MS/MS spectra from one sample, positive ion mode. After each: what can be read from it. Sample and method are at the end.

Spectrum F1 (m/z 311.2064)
81.070	110	C6H9+
83.049	43	C5H7O+
87.044	66	C4H7O2+
89.060	999	C4H9O2+
99.081	432	C6H11O+
107.070	46	C4H11O3+
119.086	52	C9H11+ loss of C5H20O7
124.076	48
133.086	337	C6H13O3+ loss of C8H18O4
133.101	44	C10H13+ loss of C4H18O7
138.092	44
145.101	45	C11H13+ loss of C3H18O7
149.096	55	C10H13O+ loss of C4H18O6
159.081	41	C11H11O+ loss of C3H20O6
159.117	42	C12H15+ loss of C2H16O7
161.096	41	C11H13O+ loss of C3H18O6
173.096	56
177.091	40
177.113	165	C8H17O4+ loss of C6H14O3
187.112	43
189.091	44
195.123	166	C8H19O5+ loss of C6H12O2
205.084	46
219.101	51
247.095	45
248.128	50
265.109	43
266.139	66
275.131	54
279.102	59
279.134	51
293.110	71
293.149	143
293.195	48	C14H29O6+ loss of H2O
294.133	154
311.204	496	C14H31O7+ (precursor)
Best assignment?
C14H31O7+; most likely C14H30O7 as [M+H]+. No structure assigned. (p = 0.90). Elutes at 3.9 min.
Chance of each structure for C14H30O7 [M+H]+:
  CCC(CO)(CO)COCCOCCOCCOCCO, p=0.18
  none of these, p=0.82

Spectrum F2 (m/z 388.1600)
89.060	999	C4H9O2+
133.086	722	C6H13O3+
177.112	236	C8H17O4+
189.090	68	C12H13O2+ loss of C5H13NO7
201.090	65
203.106	56
205.087	61	C12H13O3+ loss of C5H13NO6
215.106	63	C14H15O2+ loss of C3H11NO7
219.101	84	C13H15O3+ loss of C4H11NO6
229.086	85	C14H13O3+ loss of C3H13NO6
231.102	57	C14H15O3+ loss of C3H11NO6
243.102	68	C15H15O3+ loss of C2H11NO6
245.117	64	C15H17O3+ loss of C2H9NO6
247.096	93	C14H15O4+ loss of C3H11NO5
261.112	105	C15H17O4+ loss of C2H9NO5
275.092	89	C15H15O5+ loss of C2H11NO4
279.123	72	C15H19O5+ loss of C2H7NO4
289.107	171	C16H17O5+ loss of CH9NO4
289.143	73
293.102	117	C15H17O6+ loss of C2H9NO3
307.081	74	C15H15O7+ loss of C2H11NO2
307.117	266	C16H19O6+ loss of CH7NO3
311.113	61	C15H19O7+ loss of C2H7NO2
317.102	129	C17H17O6+ loss of H9NO3
321.099	58
325.092	57	C15H17O8+ loss of C2H9NO
325.129	154	C16H21O7+ loss of CH5NO2
335.112	275	C17H19O7+ loss of 2 H2O + NH3
335.150	118
339.109	81	C16H19O8+ loss of CH7NO
353.086	85
353.124	362	C17H21O8+ loss of H2O + NH3
353.160	90
371.134	154	C17H23O9+ loss of NH3
371.227	286
388.163	166	C17H26NO9+ (precursor)
Identity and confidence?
C17H26NO9+; most likely C17H22O9 as [M+NH4]+. No structure assigned. (p = 1.00). Elutes at 3.6 min.

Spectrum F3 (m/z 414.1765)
83.049	174	C5H7O+
99.044	293	C5H7O2+
101.060	555	C5H9O2+
111.044	385	C6H7O2+
127.040	184	C6H7O3+
143.070	170	C7H11O3+
155.034	169	C7H7O4+
185.096	172	C13H13O+
187.060	182	C8H11O5+
213.091	171	C14H13O2+
227.108	178	C15H15O2+ loss of C4H13NO7
245.118	181	C15H17O3+ loss of C4H11NO6
255.103	228
259.096	170
269.117	215	C17H17O3+ loss of C2H11NO6
273.112	266	C16H17O4+ loss of C3H11NO5
287.128	300	C17H19O4+ loss of C2H9NO5
297.112	185	C18H17O4+ loss of CH11NO5
301.107	285	C17H17O5+ loss of C2H11NO4
305.102	210	C16H17O6+ loss of C3H11NO3
305.138	172	C17H21O5+ loss of C2H7NO4
315.123	442	C18H19O5+ loss of CH9NO4
319.118	231	C17H19O6+ loss of C2H9NO3
333.097	339	C17H17O7+ loss of C2H11NO2
333.134	615	C18H21O6+ loss of CH7NO3
337.129	208	C17H21O7+ loss of C2H7NO2
343.118	305	C19H19O6+ loss of H9NO3
351.107	304	C17H19O8+ loss of C2H9NO
351.145	333	C18H23O7+ loss of CH5NO2
361.091	209
361.129	745	C19H21O7+ loss of 2 H2O + NH3
365.126	179
379.101	416
379.140	999	C19H23O8+ loss of H2O + NH3
397.111	269
397.154	526
Identity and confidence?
C19H28NO9+; most likely C19H24O9 as [M+NH4]+. No structure assigned. (p = 0.98). Elutes at 3.9 min.

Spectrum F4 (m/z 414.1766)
83.049	252	C5H7O+
85.029	207	C4H5O2+
87.044	689	C4H7O2+
99.044	272	C5H7O2+
111.044	287	C6H7O2+
125.060	294	C7H9O2+
127.039	215	C6H7O3+
152.107	209	C9H14NO+
173.045	389	C7H9O5+
215.106	209	C14H15O2+ loss of C5H13NO7
227.107	206	C15H15O2+ loss of C4H13NO7
231.102	175	C14H15O3+ loss of C5H13NO6
255.102	186	C16H15O3+ loss of C3H13NO6
259.096	257
269.117	198	C17H17O3+ loss of C2H11NO6
273.113	290	C16H17O4+ loss of C3H11NO5
287.092	200	C16H15O5+ loss of C3H13NO4
287.128	361	C17H19O4+ loss of C2H9NO5
297.112	205	C18H17O4+ loss of CH11NO5
301.107	264	C17H17O5+ loss of C2H11NO4
305.102	229	C16H17O6+ loss of C3H11NO3
315.086	183	C17H15O6+ loss of C2H13NO3
315.122	527	C18H19O5+ loss of CH9NO4
316.264	187
319.118	255	C17H19O6+ loss of C2H9NO3
333.096	327	C17H17O7+ loss of C2H11NO2
333.134	600	C18H21O6+ loss of CH7NO3
343.118	263	C19H19O6+ loss of H9NO3
351.108	303	C17H19O8+ loss of C2H9NO
351.145	359	C18H23O7+ loss of CH5NO2
361.091	297
361.129	732	C19H21O7+ loss of 2 H2O + NH3
379.101	455
379.140	999	C19H23O8+ loss of H2O + NH3
397.103	344
397.156	456
What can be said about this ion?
Ion formula C19H28NO9+; adduct and structure open. (p = 1.00). Elutes at 3.8 min.

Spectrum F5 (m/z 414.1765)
99.044	229	C5H7O2+
111.044	237	C6H7O2+
113.060	165	C6H9O2+
125.060	190	C7H9O2+
141.055	179	C7H9O3+
169.050	288	C8H9O4+
173.096	171	C12H13O+
189.092	169	C12H13O2+
215.107	180	C14H15O2+ loss of C5H13NO7
227.107	220	C15H15O2+ loss of C4H13NO7
229.087	170
231.102	209	C14H15O3+ loss of C5H13NO6
259.097	230
269.117	249	C17H17O3+ loss of C2H11NO6
271.132	171
273.112	266	C16H17O4+ loss of C3H11NO5
287.092	228	C16H15O5+ loss of C3H13NO4
287.128	279	C17H19O4+ loss of C2H9NO5
297.112	271	C18H17O4+ loss of CH11NO5
301.107	238	C17H17O5+ loss of C2H11NO4
305.102	250	C16H17O6+ loss of C3H11NO3
315.086	259	C17H15O6+ loss of C2H13NO3
315.123	603	C18H19O5+ loss of CH9NO4
319.118	240	C17H19O6+ loss of C2H9NO3
333.097	349	C17H17O7+ loss of C2H11NO2
333.133	614	C18H21O6+ loss of CH7NO3
343.118	289	C19H19O6+ loss of H9NO3
351.108	366	C17H19O8+ loss of C2H9NO
351.145	366	C18H23O7+ loss of CH5NO2
361.091	253
361.129	815	C19H21O7+ loss of 2 H2O + NH3
379.101	517
379.140	999	C19H23O8+ loss of H2O + NH3
396.171	178
397.113	358
397.156	483
Best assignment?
C19H28NO9+; most likely C19H24O9 as [M+NH4]+. No structure assigned. (p = 0.95). Elutes at 3.7 min.

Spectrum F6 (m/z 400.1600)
99.044	999	C5H7O2+
117.055	170	C5H9O3+
173.096	121	C12H13O+
189.092	138	C12H13O2+
213.091	128	C14H13O2+ loss of C4H13NO7
215.107	136	C14H15O2+ loss of C4H11NO7
227.108	165
229.122	167	C15H17O2+ loss of C3H9NO7
231.102	127	C14H15O3+ loss of C4H11NO6
243.101	125	C15H15O3+ loss of C3H11NO6
245.118	160	C15H17O3+ loss of C3H9NO6
255.100	193
257.118	168	C16H17O3+ loss of C2H9NO6
259.096	185	C15H15O4+ loss of C3H11NO5
273.112	296	C16H17O4+ loss of C2H9NO5
275.129	136	C16H19O4+ loss of C2H7NO5
277.109	148
283.132	128
287.092	158	C16H15O5+ loss of C2H11NO4
291.123	169	C16H19O5+ loss of C2H7NO4
301.107	357	C17H17O5+ loss of CH9NO4
301.143	184
305.102	217	C16H17O6+ loss of C2H9NO3
319.118	546	C17H19O6+ loss of CH7NO3
319.154	145
323.114	137
329.102	210	C18H17O6+ loss of H9NO3
329.138	127
337.129	446	C17H21O7+ loss of CH5NO2
347.113	608	C18H19O7+ loss of 2 H2O + NH3
347.150	226
365.086	200
365.124	934	C18H21O8+ loss of H2O + NH3
365.161	265
382.147	182
383.133	580	C18H23O9+ loss of NH3
Annotation?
C18H26NO9+; most likely C18H22O9 as [M+NH4]+. No structure assigned. (p = 0.96). Elutes at 3.7 min.

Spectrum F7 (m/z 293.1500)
85.028	16	C4H5O2+
97.065	16	C6H9O+ loss of C9H12N2O3
124.076	27	C7H10NO+ loss of C8H11NO3
131.086	17	C10H11+ loss of C5H10N2O4
136.076	31	C8H10NO+ loss of C7H11NO3
138.092	15	C8H12NO+ loss of C7H9NO3
140.070	21	C7H10NO2+ loss of C8H11NO2
145.101	20	C11H13+ loss of C4H8N2O4
147.080	16	C10H11O+ loss of C5H10N2O3
152.070	19	C8H10NO2+ loss of C7H11NO2
159.081	17	C11H11O+ loss of C4H10N2O3
159.117	17	C12H15+ loss of C3H6N2O4
161.133	17	C12H17+ loss of C3H4N2O4
173.096	20	C12H13O+ loss of C3H8N2O3
177.103	16	C10H13N2O+ loss of C5H8O3
187.112	28	C13H15O+ loss of C2H6N2O3
188.107	18	C12H14NO+ loss of C3H7NO3
201.090	19
202.123	21	C13H16NO+ loss of C2H5NO3
204.139	33	C13H18NO+ loss of C2H3NO3
216.102	16	C13H14NO2+ loss of C2H7NO2
229.135	16
230.082	16	C13H12NO3+ loss of C2H9NO
230.118	24	C14H16NO2+ loss of CH5NO2
233.129	17	C13H17N2O2+ loss of C2H4O2
247.144	57	C14H19N2O2+ loss of CH2O2
248.128	67	C14H18NO3+ loss of CH3NO
257.130	19
258.112	22	C15H16NO3+ loss of H2O + NH3
261.088	18
261.124	68	C14H17N2O3+ loss of CH4O
275.103	39
275.139	362	C15H19N2O3+ loss of H2O
275.172	17
276.123	48	C15H18NO4+ loss of NH3
293.150	999	C15H21N2O4+ (precursor)
What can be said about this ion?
Ion formula C15H21N2O4+; adduct and structure open. (p = 0.99). Elutes at 3.6 min.

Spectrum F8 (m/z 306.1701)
83.049	13	C5H7O+
96.081	51	C6H10N+
97.065	17	C6H9O+
104.071	16	C4H10NO2+
119.086	14	C9H11+ loss of C8H13NO4
138.055	12	C7H8NO2+ loss of C10H16O2
151.076	12	C9H11O2+ loss of C8H13NO2
156.066	10	C7H10NO3+ loss of C10H14O
169.086	10	C9H13O3+ loss of C8H11NO
170.081	11	C8H12NO3+ loss of C9H12O
173.060	11	C11H9O2+ loss of C6H15NO2
177.091	14	C11H13O2+ loss of C6H11NO2
179.034	10	C9H7O4+ loss of C8H17N
179.071	11	C10H11O3+ loss of C7H13NO
205.087	13	C12H13O3+ loss of C5H11NO
214.087	13
218.118	11	C13H16NO2+ loss of C4H8O2
228.102	17	C14H14NO2+ loss of C3H10O2
228.139	33	C15H18NO+ loss of C2H6O3
239.091	12
246.112	16
246.149	13	C15H20NO2+ loss of C2H4O2
253.107	10
256.134	49	C16H18NO2+ loss of CH6O2
260.130	11
260.165	33	C16H22NO2+ loss of CH2O2
260.201	10
261.122	12
270.150	12	C17H20NO2+ loss of 2 H2O
271.118	11
274.108	23
274.145	94	C16H20NO3+ loss of CH4O
288.124	33
288.160	107	C17H22NO3+ loss of H2O
288.195	17
306.170	999	C17H24NO4+ (precursor)
Which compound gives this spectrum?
C17H24NO4+; most likely C17H23NO4 as [M+H]+. No structure assigned. (p = 0.85). Elutes at 3.7 min.

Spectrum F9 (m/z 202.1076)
96.044	135	C5H6NO+ loss of C4H10O3
100.039	192	C4H6NO2+ loss of C5H10O2
100.076	122	C5H10NO+ loss of C4H6O3
114.055	153	C5H8NO2+ loss of C4H8O2
128.071	287	C6H10NO2+ loss of C3H6O2
142.050	54	C6H8NO3+ loss of C3H8O
142.086	999	C7H12NO2+ loss of C2H4O2
156.066	102	C7H10NO3+ loss of C2H6O
160.097	697	C7H14NO3+ loss of C2H2O
170.081	310	C8H12NO3+ loss of CH4O
202.107	103	C9H16NO4+ (precursor)
Annotation?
Ion formula C9H16NO4+; adduct and structure open. (p = 1.00). Elutes at 3.7 min.

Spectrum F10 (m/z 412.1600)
114.055	195
159.081	176	C11H11O+
164.070	230	C9H10NO2+
168.066	185	C8H10NO3+
215.106	190	C14H15O2+ loss of C5H11NO7
241.123	188	C16H17O2+ loss of C3H9NO7
257.117	254	C16H17O3+ loss of C3H9NO6
271.097	178	C16H15O4+ loss of C3H11NO5
285.112	245	C17H17O4+ loss of C2H9NO5
287.128	187	C17H19O4+ loss of C2H7NO5
299.091	207	C17H15O5+ loss of C2H11NO4
303.122	309	C17H19O5+ loss of C2H7NO4
313.107	389	C18H17O5+ loss of CH9NO4
313.143	271
317.103	273	C17H17O6+ loss of C2H9NO3
331.118	696	C18H19O6+ loss of CH7NO3
331.155	268
334.131	269
335.112	211	C17H19O7+ loss of C2H7NO2
338.196	768
341.103	194	C19H17O6+ loss of H9NO3
341.138	175
348.150	255
349.130	535	C18H21O7+ loss of CH5NO2
359.112	564	C19H19O7+ loss of 2 H2O + NH3
359.150	403
362.121	185
366.229	245
376.140	224	C19H22NO7+ loss of 2 H2O
377.124	999	C19H21O8+ loss of H2O + NH3
377.162	442
380.134	252	C18H22NO8+ loss of CH4O
394.148	454
395.131	880
395.176	226
412.157	446	C19H26NO9+ (precursor)
Identity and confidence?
Ion formula C19H26NO9+; adduct and structure open. (p = 0.99). Elutes at 3.9 min.

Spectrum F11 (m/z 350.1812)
82.065	59	C5H8N+
88.076	532	C4H10NO+
104.071	418	C4H10NO2+
111.044	103	C6H7O2+
112.076	161	C6H10NO+
116.071	999	C5H10NO2+
130.086	90	C6H12NO2+
142.086	187	C7H12NO2+
172.097	396	C8H14NO3+ loss of C7H14O5
190.108	578	C8H16NO4+ loss of C7H12O4
304.117	47
304.156	42
304.191	45
318.098	50
332.114	84
332.152	109
332.185	56
333.146	61
Best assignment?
Ion formula C15H28NO8+; adduct and structure open. (p = 0.95). Elutes at 3.8 min.

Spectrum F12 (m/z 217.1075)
83.049	265	C5H7O+ loss of C5H10O4
97.065	104	C6H9O+ loss of C4H8O4
101.060	109	C5H9O2+ loss of C5H8O3
111.044	999	C6H7O2+ loss of C4H10O3
115.075	310	C6H11O2+ loss of C4H6O3
123.081	62	C8H11O+ loss of C2H6O4
129.055	599	C6H9O3+ loss of C4H8O2
143.070	163	C7H11O3+ loss of C3H6O2
147.065	53	C6H11O4+ loss of C4H6O
157.086	41	C8H13O3+ loss of C2H4O2
161.081	128	C7H13O4+ loss of C3H4O
217.108	310	C10H17O5+ (precursor)
Which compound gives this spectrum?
Ion formula C10H17O5+; adduct and structure open. (p = 0.94). Elutes at 3.8 min.

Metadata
Source given for the study: environmental samples
Acquired on: Q Exactive
Study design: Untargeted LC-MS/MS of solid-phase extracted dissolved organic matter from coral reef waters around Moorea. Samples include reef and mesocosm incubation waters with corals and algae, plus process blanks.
Extract: solid-phase extraction (PPL)
Material: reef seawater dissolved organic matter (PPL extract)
Setting: coral reef, Moorea
Data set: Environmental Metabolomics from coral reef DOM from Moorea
